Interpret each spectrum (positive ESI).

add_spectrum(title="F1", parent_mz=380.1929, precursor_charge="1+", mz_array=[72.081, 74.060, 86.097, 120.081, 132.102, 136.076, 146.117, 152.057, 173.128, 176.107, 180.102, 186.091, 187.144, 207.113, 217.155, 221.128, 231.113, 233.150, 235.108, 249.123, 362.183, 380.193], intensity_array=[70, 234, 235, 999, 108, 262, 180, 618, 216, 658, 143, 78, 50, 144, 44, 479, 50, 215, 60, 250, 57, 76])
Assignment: Ion C17H26N5O5+, likely [M+H]+ of C17H25N5O5; structure open. (p = 0.95). Observed at 187 s.
Assigned peaks: 72.081 C4H10N+; 74.060 C3H8NO+; 86.097 C5H12N+; 120.081 C8H10N+; 132.102 C6H14NO2+; 136.076 C8H10NO+; 146.117 C7H16NO2+; 152.057 C5H6N5O+; 173.128 C8H17N2O2+; 176.107 C11H14NO+; 180.102 C10H14NO2+; 186.091 C12H12NO+; 187.144 C9H19N2O2+; 207.113 C11H15N2O2+; 217.155 C10H21N2O3+; 221.128 C12H17N2O2+; 231.113 C13H15N2O2+; 233.150 C10H21N2O4+; 235.108 C12H15N2O3+; 249.123 C13H17N2O3+; 362.183 C17H24N5O4+ loss of H2O; 380.193 C17H26N5O5+ (precursor)

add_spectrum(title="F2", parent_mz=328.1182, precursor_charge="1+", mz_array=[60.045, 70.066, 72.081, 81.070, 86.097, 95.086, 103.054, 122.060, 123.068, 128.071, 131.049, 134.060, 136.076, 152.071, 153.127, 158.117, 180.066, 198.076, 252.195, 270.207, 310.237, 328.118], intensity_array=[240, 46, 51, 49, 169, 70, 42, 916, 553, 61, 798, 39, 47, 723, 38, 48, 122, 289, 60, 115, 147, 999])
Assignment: Ion C18H18NO5+, likely [M+H]+ of C18H17NO5; structure open. (p = 0.76). Observed at 187 s.
Assigned peaks: 60.045 C2H6NO+; 70.066 C4H8N+; 72.081 C4H10N+; 81.070 C6H9+; 95.086 C7H11+; 103.054 C8H7+; 122.060 C7H8NO+; 123.068 C7H9NO+•; 128.071 C6H10NO2+; 131.049 C9H7O+; 134.060 C8H8NO+; 136.076 C8H10NO+; 152.071 C8H10NO2+; 180.066 C9H10NO3+; 198.076 C9H12NO4+; 328.118 C18H18NO5+ (precursor)
Structure candidates for C18H17NO5 [M+H]+, most likely first: 0.22 COc1cc(NC(=O)C=Cc2ccccc2)c(C(=O)O)cc1OC; 0.78 none of these

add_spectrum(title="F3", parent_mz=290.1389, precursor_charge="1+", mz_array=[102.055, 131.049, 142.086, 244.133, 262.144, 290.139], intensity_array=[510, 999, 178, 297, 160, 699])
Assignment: Ion formula C16H20NO4+; adduct and structure open. (p = 0.99). Observed at 188 s.
Assigned peaks: 102.055 C4H8NO2+; 131.049 C9H7O+; 142.086 C7H12NO2+; 244.133 C15H18NO2+ loss of CH2O2; 262.144 C15H20NO3+ loss of CO; 290.139 C16H20NO4+ (precursor)

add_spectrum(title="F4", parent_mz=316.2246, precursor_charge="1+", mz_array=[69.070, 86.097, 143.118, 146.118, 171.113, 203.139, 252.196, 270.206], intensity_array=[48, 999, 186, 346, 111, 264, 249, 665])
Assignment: Ion formula C18H31NNaO2+; adduct and structure open. This ion alone may not settle the call. (p = 0.98). Observed at 189 s.
Assigned peaks: 69.070 C5H9+; 86.097 C5H12N+; 146.118 C7H16NO2+; 252.196 C15H26NO2+ loss of C3H5Na

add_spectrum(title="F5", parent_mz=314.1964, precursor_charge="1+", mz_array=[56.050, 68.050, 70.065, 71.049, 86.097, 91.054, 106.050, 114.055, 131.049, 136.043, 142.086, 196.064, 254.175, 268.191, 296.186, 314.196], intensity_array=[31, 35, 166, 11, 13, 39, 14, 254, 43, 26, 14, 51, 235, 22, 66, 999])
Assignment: Ion formula C16H28NO5+; adduct and structure open. (p = 0.97). Observed at 189 s.
Assigned peaks: 56.050 C3H6N+; 68.050 C4H6N+; 70.065 C4H8N+; 71.049 C4H7O+; 86.097 C5H12N+; 91.054 C7H7+; 106.050 C3H8NO3+; 114.055 C5H8NO2+; 131.049 C9H7O+; 142.086 C7H12NO2+; 254.175 C14H24NO3+ loss of C2H4O2; 268.191 C15H26NO3+ loss of CH2O2; 296.186 C16H26NO4+ loss of H2O; 314.196 C16H28NO5+ (precursor)

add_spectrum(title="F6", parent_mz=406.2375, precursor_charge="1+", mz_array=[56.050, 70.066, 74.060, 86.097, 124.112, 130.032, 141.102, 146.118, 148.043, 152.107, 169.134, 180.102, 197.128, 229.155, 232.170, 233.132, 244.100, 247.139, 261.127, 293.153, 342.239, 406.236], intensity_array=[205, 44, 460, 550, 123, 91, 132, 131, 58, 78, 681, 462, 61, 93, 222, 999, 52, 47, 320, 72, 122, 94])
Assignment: Ion C18H36N3O5S+, likely [M+H]+ of C18H35N3O5S; structure open. (p = 0.99). Observed at 194 s.
Assigned peaks: 56.050 C3H6N+; 70.066 C4H8N+; 74.060 C3H8NO+; 86.097 C5H12N+; 124.112 C8H14N+; 130.032 C5H8NOS+; 141.102 C7H13N2O+; 146.118 C7H16NO2+; 148.043 C5H10NO2S+; 152.107 C9H14NO+; 169.134 C9H17N2O+; 180.102 C10H14NO2+; 197.128 C10H17N2O2+; 229.155 C11H21N2O3+; 232.170 C15H22NO+; 233.132 C10H21N2O2S+; 244.100 C11H18NO3S+; 261.127 C11H21N2O3S+; 293.153 C12H25N2O4S+; 342.239 C17H32N3O4+ loss of CH4OS; 406.236 C18H36N3O5S+ (precursor)

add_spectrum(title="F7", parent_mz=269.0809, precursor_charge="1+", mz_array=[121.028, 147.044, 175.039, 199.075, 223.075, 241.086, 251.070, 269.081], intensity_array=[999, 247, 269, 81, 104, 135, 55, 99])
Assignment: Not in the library, but it fragments like 2',4-Dihydroxychalcone (O=C(C=Cc1ccc(O)cc1)c1ccccc1O) offset by +27.9949 = +CO. So [M+H]+ of C16H12O4. The scaffold is a hypothesis. Observed at 196 s.
Assigned peaks: 121.028 C7H5O2+; 147.044 C9H7O2+; 175.039 C10H7O3+ loss of C6H6O; 223.075 C15H11O2+ loss of CH2O2; 241.086 C15H13O3+ loss of CO; 251.070 C16H11O3+ loss of H2O; 269.081 C16H13O4+ (precursor)

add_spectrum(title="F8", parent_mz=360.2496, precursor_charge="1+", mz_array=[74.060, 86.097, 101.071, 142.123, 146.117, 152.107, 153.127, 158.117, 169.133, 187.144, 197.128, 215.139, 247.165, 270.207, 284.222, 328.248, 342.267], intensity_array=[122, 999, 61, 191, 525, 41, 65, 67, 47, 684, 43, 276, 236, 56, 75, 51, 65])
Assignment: Ion C17H34N3O5+, likely [M+H]+ of C17H33N3O5; structure open. Likely class: Polypeptides. (p = 0.97). Observed at 198 s.
Assigned peaks: 74.060 C3H8NO+; 86.097 C5H12N+; 101.071 C4H9N2O+; 142.123 C8H16NO+; 146.117 C7H16NO2+; 152.107 C9H14NO+; 153.127 C10H17O+; 158.117 C8H16NO2+; 169.133 C9H17N2O+; 187.144 C9H19N2O2+; 197.128 C10H17N2O2+; 215.139 C10H19N2O3+; 247.165 C11H23N2O4+; 270.207 C15H28NO3+ loss of C2H6N2O2; 284.222 C16H30NO3+ loss of CH4N2O2

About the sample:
Source given for the study: environmental samples
MS platform: Q Exactive
Method: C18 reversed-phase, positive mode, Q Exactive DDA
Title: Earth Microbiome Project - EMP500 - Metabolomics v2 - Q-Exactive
